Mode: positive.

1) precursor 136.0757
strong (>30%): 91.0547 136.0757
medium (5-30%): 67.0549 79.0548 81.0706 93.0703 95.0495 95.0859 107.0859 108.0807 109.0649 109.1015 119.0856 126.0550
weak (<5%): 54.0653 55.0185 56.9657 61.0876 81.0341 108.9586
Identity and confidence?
Fragments: 95.0495 C6H7O+, 93.0703 C7H9+, 91.0547 C7H7+, 81.0706 C6H9+, 79.0548 C6H7+, 67.0549 C5H7+. Composition C8H10NO+; not identified further. (p = 1.00). Observed at 206 s.

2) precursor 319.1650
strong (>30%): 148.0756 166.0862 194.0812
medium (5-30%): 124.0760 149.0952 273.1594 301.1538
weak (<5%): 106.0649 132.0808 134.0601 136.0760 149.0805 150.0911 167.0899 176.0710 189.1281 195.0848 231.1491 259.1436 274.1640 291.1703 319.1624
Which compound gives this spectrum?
Assigned ions: 194.0812 C10H12NO3+, 166.0862 C9H12NO2+, 148.0756 C9H10NO+. C17H23N2O4+; most likely C17H22N2O4 as [M+H]+. No structure assigned. (p = 0.96). Observed at 217 s.

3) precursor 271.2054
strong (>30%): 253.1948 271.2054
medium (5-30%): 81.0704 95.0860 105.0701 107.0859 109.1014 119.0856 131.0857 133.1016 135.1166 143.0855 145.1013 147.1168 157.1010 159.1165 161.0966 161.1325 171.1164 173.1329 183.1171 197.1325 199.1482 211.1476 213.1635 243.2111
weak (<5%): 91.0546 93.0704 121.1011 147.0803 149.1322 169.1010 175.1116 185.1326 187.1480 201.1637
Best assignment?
Fragments: 253.1948 C19H25+, 161.1325 C12H17+. Composition C19H27O+; not identified further. Class: Steroids and steroid derivatives. (p = 1.00). Observed at 209 s.
Chance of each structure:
  30% Dehydroepiandrosterone, CC12CCC3C(CC=C4CC(O)CCC43C)C1CCC2=O as [M+H-H2O]+
  7% CC12CCCC=C1CCC1C2=CCC2(C)C(=O)CCC12 as [M+H]+
  5% CC12CCC3C(C(O)C=C4CCCCC43C)C1CCC2=O as [M+H-H2O]+
  4% CC12CCC3C(CC=C4CCCC(O)C43C)C1CCC2=O as [M+H-H2O]+
  3% CC12CCC3C(CC=C4CCC(O)CC43C)C1CCC2=O as [M+H-H2O]+
  51% other

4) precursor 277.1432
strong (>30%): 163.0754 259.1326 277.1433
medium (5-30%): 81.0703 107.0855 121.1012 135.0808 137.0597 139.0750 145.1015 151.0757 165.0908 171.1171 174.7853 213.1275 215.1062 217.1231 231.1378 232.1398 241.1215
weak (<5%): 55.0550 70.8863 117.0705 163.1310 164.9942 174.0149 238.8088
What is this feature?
Assigned ions: 259.1326 C16H19O3+, 231.1378 C15H19O2+, 163.0754 C10H11O2+. Composition C16H21O4+; not identified further. (p = 1.00). Observed at 217 s.

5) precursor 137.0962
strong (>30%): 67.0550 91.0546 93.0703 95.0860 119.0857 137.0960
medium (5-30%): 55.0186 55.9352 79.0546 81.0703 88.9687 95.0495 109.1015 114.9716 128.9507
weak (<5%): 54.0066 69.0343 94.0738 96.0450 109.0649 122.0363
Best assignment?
Fragments: 119.0857 C9H11+, 93.0703 C7H9+, 91.0546 C7H7+. Composition C9H13O+; not identified further. (p = 1.00). Observed at 207 s.

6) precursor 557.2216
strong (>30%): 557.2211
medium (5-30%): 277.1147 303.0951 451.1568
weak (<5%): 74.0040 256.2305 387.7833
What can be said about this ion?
Not annotated. Observed at 208 s.

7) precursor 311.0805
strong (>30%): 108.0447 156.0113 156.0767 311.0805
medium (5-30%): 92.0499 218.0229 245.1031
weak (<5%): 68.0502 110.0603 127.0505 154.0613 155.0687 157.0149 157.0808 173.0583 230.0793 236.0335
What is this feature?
Fragment formulas: 156.0767 C6H10N3O2+, 156.0113 C6H6NO2S+. Neutral formula C12H14N4O4S ([M+H]+); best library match Sulfadimethoxine, SMILES COc1cc(NS(=O)(=O)c2ccc(N)cc2)nc(OC)n1. Could also be Sulfadoxine (COc1ncnc(NS(=O)(=O)c2ccc(N)cc2)c1OC). Compound class: Benzenoids > Benzene and substituted derivatives. Observed at 217 s.

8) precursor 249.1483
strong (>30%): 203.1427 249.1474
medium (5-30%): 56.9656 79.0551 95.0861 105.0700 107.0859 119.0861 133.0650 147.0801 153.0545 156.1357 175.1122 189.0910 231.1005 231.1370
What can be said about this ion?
Fragment formulas: 203.1427 C14H19O+, 189.0910 C12H13O2+, 147.0801 C10H11O+. C15H21O3+; most likely C15H20O3 as [M+H]+. No structure assigned. (p = 0.90). Observed at 205 s.

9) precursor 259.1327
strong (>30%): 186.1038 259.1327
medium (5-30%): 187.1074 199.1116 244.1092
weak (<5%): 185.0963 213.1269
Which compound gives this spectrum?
Composition C16H19O3+; not identified further. (p = 0.99). Observed at 209 s.

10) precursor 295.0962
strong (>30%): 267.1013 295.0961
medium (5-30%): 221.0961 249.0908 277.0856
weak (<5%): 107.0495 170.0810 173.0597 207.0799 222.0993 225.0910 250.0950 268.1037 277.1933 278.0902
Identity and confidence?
Fragment formulas: 277.0856 C18H13O3+, 267.1013 C17H15O3+, 249.0908 C17H13O2+, 225.0910 C15H13O2+, 221.0961 C16H13O+, 107.0495 C7H7O+. Composition C18H15O4+; not identified further. (p = 1.00). Observed at 205 s.

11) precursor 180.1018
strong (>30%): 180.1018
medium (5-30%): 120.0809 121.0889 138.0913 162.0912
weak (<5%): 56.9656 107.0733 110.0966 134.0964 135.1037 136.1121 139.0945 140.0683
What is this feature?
Main product ions: 138.0913 C8H12NO+, 120.0809 C8H10N+. Composition C10H14NO2+; not identified further. (p = 0.99). Observed at 220 s.

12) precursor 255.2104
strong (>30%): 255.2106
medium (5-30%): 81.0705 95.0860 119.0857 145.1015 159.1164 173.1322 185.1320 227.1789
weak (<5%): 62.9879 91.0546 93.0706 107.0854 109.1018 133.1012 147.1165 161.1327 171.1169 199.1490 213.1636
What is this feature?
Fragment formulas: 227.1789 C17H23+, 159.1164 C12H15+. Composition C19H27+; not identified further. (p = 1.00). Observed at 220 s.

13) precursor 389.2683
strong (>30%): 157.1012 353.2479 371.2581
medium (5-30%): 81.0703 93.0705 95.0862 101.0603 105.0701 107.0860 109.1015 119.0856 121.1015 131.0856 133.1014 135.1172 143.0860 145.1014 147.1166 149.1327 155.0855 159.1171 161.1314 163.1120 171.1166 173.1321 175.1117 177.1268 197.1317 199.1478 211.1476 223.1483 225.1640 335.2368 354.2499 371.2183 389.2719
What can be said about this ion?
Peaks explained: 371.2581 C24H35O3+, 353.2479 C24H33O2+. Composition C24H37O4+; not identified further. Class: Steroids and steroid derivatives. (p = 1.00). Observed at 217 s.
Chance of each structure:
  30% CC(CCC(=O)O)C1CCC2C3C(=O)C(O)C4CC(O)CCC4(C)C3CCC12C as [M+H-H2O]+
  7% 9(11),(5beta)-Cholenic acid-3alpha-ol-12-one, CC(CCC(=O)O)C1CCC2C3CCC4CC(O)CCC4(C)C3=CC(=O)C12C as [M+H]+
  5% 3beta-Hydroxy-11-oxo-5beta-chol-8-en-24-oic Acid, CC(CCC(=O)O)C1CCC2C3=C(C(=O)CC21C)C1(C)CCC(O)CC1CC3 as [M+H]+
  4% 3,6-Diketocholanic acid, CC(CCC(=O)O)C1CCC2C3CC(=O)C4CC(=O)CCC4(C)C3CCC12C as [M+H]+
  54% other

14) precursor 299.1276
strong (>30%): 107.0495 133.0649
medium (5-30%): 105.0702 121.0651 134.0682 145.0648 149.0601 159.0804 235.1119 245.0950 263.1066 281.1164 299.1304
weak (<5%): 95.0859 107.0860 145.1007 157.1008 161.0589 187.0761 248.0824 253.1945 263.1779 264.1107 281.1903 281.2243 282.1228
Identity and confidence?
Fragment formulas: 263.1066 C18H15O2+, 235.1119 C17H15O+, 149.0601 C9H9O2+, 145.0648 C10H9O+, 133.0649 C9H9O+, 107.0495 C7H7O+. Neutral formula C18H18O4 ([M+H]+); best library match Enterolactone, SMILES O=C1OCC(Cc2cccc(O)c2)C1Cc1cccc(O)c1. Stereochemistry is not determined. Class: Lignans, neolignans and related compounds > Furanoid lignans. Observed at 214 s.

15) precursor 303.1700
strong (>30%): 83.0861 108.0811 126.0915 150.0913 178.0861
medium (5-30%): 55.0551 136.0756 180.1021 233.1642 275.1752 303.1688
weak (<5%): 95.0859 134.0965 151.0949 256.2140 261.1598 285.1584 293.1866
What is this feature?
Main product ions: 178.0861 C10H12NO2+, 150.0913 C9H12NO+, 126.0915 C7H12NO+, 108.0811 C7H10N+. Composition C17H23N2O3+; not identified further. (p = 0.99). Observed at 219 s.

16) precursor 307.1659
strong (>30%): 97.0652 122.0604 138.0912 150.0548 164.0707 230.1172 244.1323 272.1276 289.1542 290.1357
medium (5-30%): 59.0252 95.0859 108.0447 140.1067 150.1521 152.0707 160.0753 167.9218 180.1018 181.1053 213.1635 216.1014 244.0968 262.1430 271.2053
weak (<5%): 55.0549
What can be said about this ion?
Fragment formulas: 289.1542 C16H21N2O3+, 272.1276 C16H18NO3+, 230.1172 C14H16NO2+, 150.0548 C8H8NO2+, 138.0912 C8H12NO+, 122.0604 C7H8NO+. Composition C16H23N2O4+; not identified further. (p = 0.98). Observed at 211 s.

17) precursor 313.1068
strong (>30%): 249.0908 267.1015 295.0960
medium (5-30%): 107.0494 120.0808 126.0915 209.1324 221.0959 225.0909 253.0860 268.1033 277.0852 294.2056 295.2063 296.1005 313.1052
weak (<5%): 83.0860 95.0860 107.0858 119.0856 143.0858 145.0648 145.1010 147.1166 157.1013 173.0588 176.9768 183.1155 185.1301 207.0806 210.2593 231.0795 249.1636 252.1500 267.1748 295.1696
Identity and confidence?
Main product ions: 295.0960 C18H15O4+, 267.1015 C17H15O3+, 249.0908 C17H13O2+, 225.0909 C15H13O2+, 221.0959 C16H13O+, 107.0494 C7H7O+. C18H17O5+; most likely C18H16O5 as [M+H]+. No structure assigned. (p = 0.84). Observed at 203 s.

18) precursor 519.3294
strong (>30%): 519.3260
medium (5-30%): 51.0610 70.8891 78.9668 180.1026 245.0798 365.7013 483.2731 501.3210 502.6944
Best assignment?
Unassigned. Observed at 214 s.

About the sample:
Sample origin: Rattus norvegicus
Acquired on: Q Exactive
Preparation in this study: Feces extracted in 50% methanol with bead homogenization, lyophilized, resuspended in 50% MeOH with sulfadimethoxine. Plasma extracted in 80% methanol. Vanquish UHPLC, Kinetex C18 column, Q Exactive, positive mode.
Treatment: control diet
Time: time point 3
Latitude and longitude as deposited: 42.06 N, 87.67 W
Material: feces
Method: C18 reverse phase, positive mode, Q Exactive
Strain: Sprague Dawley
Sleep: ad libitum
Extract: methanol-water methanol-water (1:1)
Study: ONR Primary - Stool and Plasma
